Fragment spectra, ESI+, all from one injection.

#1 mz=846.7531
339.291 21 C21H39O3+
547.469 244 C35H63O4+
549.490 103 C35H65O4+
573.477 58 C36H63NO4+•
575.496 462
577.515 65 C37H69O4+
601.512 29
603.515 18
603.537 37 C39H71O4+
759.561 14
829.712 15
829.742 14
846.749 999 precursor
[M+NH4]+ of TG 50:3, C53H96O6 (rule-based lipid annotation). Observed at 11.3 min.

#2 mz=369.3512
81.071 26
95.087 31 C7H11+
109.101 30 C8H13+
119.086 25 C9H11+
121.101 23 C9H13+
133.101 33 C10H13+
135.117 55 C10H15+
147.116 106 C11H15+
149.132 46 C11H17+
161.132 100 C12H17+
163.148 22 C12H19+
175.147 50 C13H19+
189.164 30 C14H21+
203.180 30 C15H23+
215.178 43 C16H23+
233.224 27
243.209 47 C18H27+
257.227 30 C19H29+
259.242 35 C19H31+
273.258 26 C20H33+ (C7H12 lost)
287.272 32 C21H35+ (C6H10 lost)
369.351 999 precursor
The ion is C27H45+. Class: Steroids and steroid derivatives. May be an in-source fragment. Confidence 1.00. Observed at 11.3 min.

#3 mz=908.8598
495.438 65 C31H59O4+
523.468 125 C33H63O4+
551.500 37 C35H67O4+
579.528 66
606.549 11
607.561 151
635.595 250 C41H79O4+
663.622 154
691.653 48
908.852 999
Level 3: TG 54:0 | C57H110O6 | [M+NH4]+. Observed at 11.3 min.

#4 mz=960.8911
547.469 93 C35H63O4+
549.485 280 C35H65O4+
575.500 409 C37H67O4+
577.515 293 C37H69O4+
603.532 251 C39H71O4+
605.548 89 C39H73O4+
631.563 51 C41H75O4+
633.579 70 C41H77O4+
635.594 23
659.594 131 C43H79O4+
661.608 689 C43H81O4+
663.625 74 C43H83O4+
687.624 423 C45H83O4+
689.639 596 C45H85O4+
715.657 66 C47H87O4+
717.673 26
943.863 92 C61H115O6+ (NH3 lost)
957.821 31
960.888 999 precursor
[M+NH4]+ of TG 58:2, C61H114O6 (rule-based lipid annotation). Sum composition; the individual chains are not resolved. Observed at 11.3 min.

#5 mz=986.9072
265.252 23
339.288 26
451.412 24
575.499 371 C37H67O4+
577.516 112 C37H69O4+
601.518 41 C39H69O4+
603.530 426 C39H71O4+
605.546 38 C39H73O4+
631.563 59 C41H75O4+
659.593 76 C43H79O4+
661.608 81 C43H81O4+
685.610 59 C45H81O4+
687.623 687 C45H83O4+
689.641 158 C45H85O4+
713.640 178 C47H85O4+
715.654 416 C47H87O4+
951.867 25
969.879 191 C63H117O6+ (NH3 lost)
983.754 32
986.904 999 precursor
triacylglycerol; TG 60:3; C63H116O6; [M+NH4]+. Observed at 11.3 min.

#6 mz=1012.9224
339.288 15 C21H39O3+
451.411 13
575.499 13
601.515 228 C39H69O4+
603.531 101 C39H71O4+
629.547 119 C41H73O4+
631.559 14
657.576 14
661.610 28 C43H81O4+
685.610 24 C45H81O4+
687.625 175 C45H83O4+
689.640 19 C45H85O4+
711.621 19
713.639 351 C47H85O4+
715.655 284 C47H87O4+
739.656 33 C49H87O4+
741.669 69
977.881 26 C65H117O5+ (H2O + NH3 lost)
995.894 146 C65H119O6+ (NH3 lost)
1009.683 13
1012.918 999 precursor
[M+NH4]+ of TG 62:4, C65H118O6 (rule-based lipid annotation). Observed at 11.3 min.

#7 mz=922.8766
509.452 70 C32H61O4+
523.468 61 C33H63O4+
537.486 141 C34H65O4+
551.499 32 C35H67O4+
565.513 21
593.543 14
607.559 10
621.577 44 C40H77O4+
623.570 11
635.594 58 C41H79O4+
649.609 275 C42H81O4+
651.607 17
663.625 133 C43H83O4+
677.636 122
691.655 62 C45H87O4+
922.872 999 precursor
triacylglycerol; TG 55:0; C58H112O6; [M+NH4]+. Sum composition; the individual chains are not resolved. Observed at 11.4 min.

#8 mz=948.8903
535.468 62 C34H63O4+
537.482 6
549.484 112 C35H65O4+
563.500 124 C36H67O4+
577.515 40 C37H69O4+
591.530 11 C38H71O4+
635.597 7
647.591 20
649.608 139 C42H81O4+
661.605 53
663.626 103 C43H83O4+
675.624 198 C44H83O4+
677.639 207 C44H85O4+
689.640 74 C45H85O4+
691.652 12
703.654 43 C46H87O4+
717.678 9 C47H89O4+
948.888 999 precursor
Level 3: TG 57:1 | C60H114O6 | [M+NH4]+. Only the total of carbons and double bonds is known. Observed at 11.4 min.

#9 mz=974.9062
549.483 25
561.486 49 C36H65O4+
563.500 60 C36H67O4+
575.501 129 C37H67O4+
577.516 47 C37H69O4+
589.516 122 C38H69O4+
591.532 26 C38H71O4+
603.532 63 C39H71O4+
661.605 27
663.626 12
673.608 17 C44H81O4+
675.625 374 C44H83O4+
677.639 39 C44H85O4+
687.625 41 C45H83O4+
689.640 195 C45H85O4+
701.642 107 C46H85O4+
703.657 232 C46H87O4+
715.655 22 C47H87O4+
717.672 13
957.881 30 C62H117O6+ (NH3 lost)
974.905 999 precursor
Level 3: TG 59:2 | C62H116O6 | [M+NH4]+. Observed at 11.4 min.

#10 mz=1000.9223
575.501 59 C37H67O4+
589.516 118 C38H69O4+
601.512 22
603.532 118 C39H71O4+
615.533 17 C40H71O4+
617.544 22
673.610 11
675.625 34 C44H83O4+
687.623 37 C45H83O4+
689.641 34 C45H85O4+
701.640 354 C46H85O4+
703.655 54 C46H87O4+
713.646 14 C47H85O4+
715.655 123 C47H87O4+
727.651 32
729.670 93 C48H89O4+
983.895 53 C64H119O6+ (NH3 lost)
1000.920 999 precursor
[M+NH4]+ of TG 61:3, C64H118O6 (rule-based lipid annotation). Only the total of carbons and double bonds is known. Observed at 11.4 min.

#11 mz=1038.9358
271.240 18
289.251 26 C20H33O+
339.287 19 C21H39O3+
451.410 22
627.532 113 C41H71O4+
655.563 16 C43H75O4+
661.611 13
687.624 30 C45H83O4+
689.641 15 C45H85O4+
713.643 13
715.656 358 C47H87O4+
739.656 102 C49H87O4+
1003.900 18 C67H119O5+ (H2O + NH3 lost)
1021.908 98 C67H121O6+ (NH3 lost)
1038.935 999 precursor
Tentative composition C67H124NO6+. Observed at 11.4 min.

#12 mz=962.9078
549.485 390 C35H65O4+
551.502 28 C35H67O4+
577.515 449 C37H69O4+
605.548 28 C39H73O4+
661.609 113 C43H81O4+
663.624 513 C43H83O4+
689.639 559 C45H85O4+
691.655 411 C45H87O4+
717.673 141 C47H89O4+
945.879 26 C61H117O6+ (NH3 lost)
959.824 22
962.904 999 precursor
Lipid: TG 58:1 (C61H116O6, [M+NH4]+). Only the total of carbons and double bonds is known. Observed at 11.5 min.

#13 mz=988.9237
549.484 24
575.500 330 C37H67O4+
577.515 212 C37H69O4+
603.531 438 C39H71O4+
605.547 37 C39H73O4+
661.609 31 C43H81O4+
663.624 35 C43H83O4+
687.626 73 C45H83O4+
689.639 718 C45H85O4+
691.655 48 C45H87O4+
715.656 204 C47H87O4+
717.671 370 C47H89O4+
971.896 80 C63H119O6+ (NH3 lost)
985.762 28
988.919 999 precursor
[M+NH4]+ of TG 60:2, C63H118O6 (rule-based lipid annotation). Sum composition; the individual chains are not resolved. Observed at 11.5 min.

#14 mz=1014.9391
575.501 62 C37H67O4+
601.517 37 C39H69O4+
603.531 396 C39H71O4+
605.545 19
629.547 54 C41H73O4+
631.563 36 C41H75O4+
687.627 56 C45H83O4+
689.642 114 C45H85O4+
713.640 33 C47H85O4+
715.655 599 C47H87O4+
717.672 65 C47H89O4+
741.672 53 C49H89O4+
743.688 92 C49H91O4+
997.914 103 C65H121O6+ (NH3 lost)
1011.688 22
1014.936 999 precursor
Level 3: TG 62:3 | C65H120O6 | [M+NH4]+. Observed at 11.6 min.

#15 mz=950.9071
537.485 118 C34H65O4+
551.501 90 C35H67O4+
565.516 125 C36H69O4+
579.531 11
649.610 51 C42H81O4+
663.625 135 C43H83O4+
677.641 345 C44H85O4+
691.655 118 C45H87O4+
705.671 32 C46H89O4+
950.904 999 precursor
Level 3: TG 57:0 | C60H116O6 | [M+NH4]+. Only the total of carbons and double bonds is known. Observed at 11.6 min.

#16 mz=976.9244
549.480 20
563.500 158 C36H67O4+
577.516 170 C37H69O4+
591.531 70 C38H71O4+
605.552 9
663.625 21 C43H83O4+
675.624 43 C44H83O4+
677.641 267 C44H85O4+
689.641 96 C45H85O4+
691.656 97 C45H87O4+
703.656 242 C46H87O4+
705.670 81 C46H89O4+
717.671 59 C47H89O4+
959.886 12
976.919 999 precursor
Level 3: TG 59:1 | C62H118O6 | [M+NH4]+. Observed at 11.7 min.

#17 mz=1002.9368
575.497 18
577.517 33 C37H69O4+
589.516 109 C38H69O4+
591.530 29 C38H71O4+
603.531 212 C39H71O4+
617.545 37 C40H73O4+
689.639 51 C45H85O4+
701.638 24
703.655 486 C46H87O4+
715.656 29 C47H87O4+
717.670 115 C47H89O4+
729.671 45 C48H89O4+
731.686 41 C48H91O4+
985.905 26
1002.935 999 precursor
Level 3: TG 61:2 | C64H120O6 | [M+NH4]+. Only the total of carbons and double bonds is known. Observed at 11.7 min.

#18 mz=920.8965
577.516 153
619.594 34
621.615 697 C41H81O3+
647.631 999 C43H83O3+
649.603 37
649.639 59
903.876 101 C59H115O5+ (NH3 lost)
920.892 808 precursor
Tentative composition C59H118NO5+. Observed at 11.7 min.

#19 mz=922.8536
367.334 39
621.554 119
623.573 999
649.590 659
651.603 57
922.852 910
No annotation. Observed at 11.8 min.

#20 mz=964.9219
551.501 255 C35H67O4+
579.533 63 C37H71O4+
663.626 98 C43H83O4+
691.655 511 C45H87O4+
719.687 35 C47H91O4+
964.922 999 precursor
Level 3: TG 58:0 | C61H118O6 | [M+NH4]+. Observed at 11.8 min.

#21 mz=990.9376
549.487 37 C35H65O4+
577.517 485 C37H69O4+
605.548 79 C39H73O4+
689.643 157 C45H85O4+
691.657 511 C45H87O4+
717.673 446 C47H89O4+
719.688 134 C47H91O4+
973.909 17
990.936 999 precursor
triacylglycerol; TG 60:1; C63H120O6; [M+NH4]+. Only the total of carbons and double bonds is known. Observed at 11.8 min.

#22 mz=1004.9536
563.502 10 C36H67O4+
577.516 47 C37H69O4+
591.532 190 C38H71O4+
605.550 78 C39H73O4+
619.561 20 C40H75O4+
677.645 18 C44H85O4+
689.641 18 C45H85O4+
691.655 46 C45H87O4+
703.656 98 C46H87O4+
705.674 238 C46H89O4+
717.672 147 C47H89O4+
719.688 17 C47H91O4+
731.689 86 C48H91O4+
733.702 15 C48H93O4+
745.704 8
987.926 7
1004.954 999 precursor
triacylglycerol; TG 61:1; C64H122O6; [M+NH4]+. Only the total of carbons and double bonds is known. Observed at 11.9 min.

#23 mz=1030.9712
589.516 14 C38H69O4+
603.532 92 C39H71O4+
605.550 10
617.546 102 C40H73O4+
631.562 33 C41H75O4+
703.657 50 C46H87O4+
705.672 13 C46H89O4+
717.672 103 C47H89O4+
729.676 17 C48H89O4+
731.687 298 C48H91O4+
743.689 12 C49H91O4+
745.703 25 C49H93O4+
757.701 12
759.723 12
1013.940 16 C66H125O6+ (NH3 lost)
1030.969 999 precursor
C66H128NO6+; most likely C66H124O6 as [M+NH4]+. No structure assigned. Class: Glycerolipids. Confidence 0.97. Observed at 12.0 min.

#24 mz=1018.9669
577.517 102 C37H69O4+
605.548 347 C39H73O4+
633.581 32 C41H77O4+
689.644 32 C45H85O4+
691.657 69 C45H87O4+
717.674 349 C47H89O4+
719.688 345 C47H91O4+
745.705 135 C49H93O4+
747.722 11
1001.945 12
1018.969 999 precursor
[M+NH4]+ of TG 62:1, C65H124O6 (rule-based lipid annotation). Observed at 12.1 min.

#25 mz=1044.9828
577.519 12
603.532 111 C39H71O4+
605.549 22 C39H73O4+
631.563 181 C41H75O4+
633.577 15 C41H77O4+
659.590 34
661.612 13
689.641 31 C45H85O4+
715.657 11
717.673 191 C47H89O4+
743.682 30
745.704 350 C49H93O4+
771.718 22 C51H95O4+
773.736 18 C51H97O4+
1027.960 23 C67H127O6+ (NH3 lost)
1044.984 999 precursor
Tentative composition C67H130NO6+. Observed at 12.1 min.

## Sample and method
Organism: Homo sapiens
Medium: delipidated serum DMEM
Method: positive mode QTOF
Material: cells
Strain: HuH-7_Lok
Genotype: scrambled control
Time: 24 hours
Dose: 200 uM
Treatment: BSA-oleic acid
Project: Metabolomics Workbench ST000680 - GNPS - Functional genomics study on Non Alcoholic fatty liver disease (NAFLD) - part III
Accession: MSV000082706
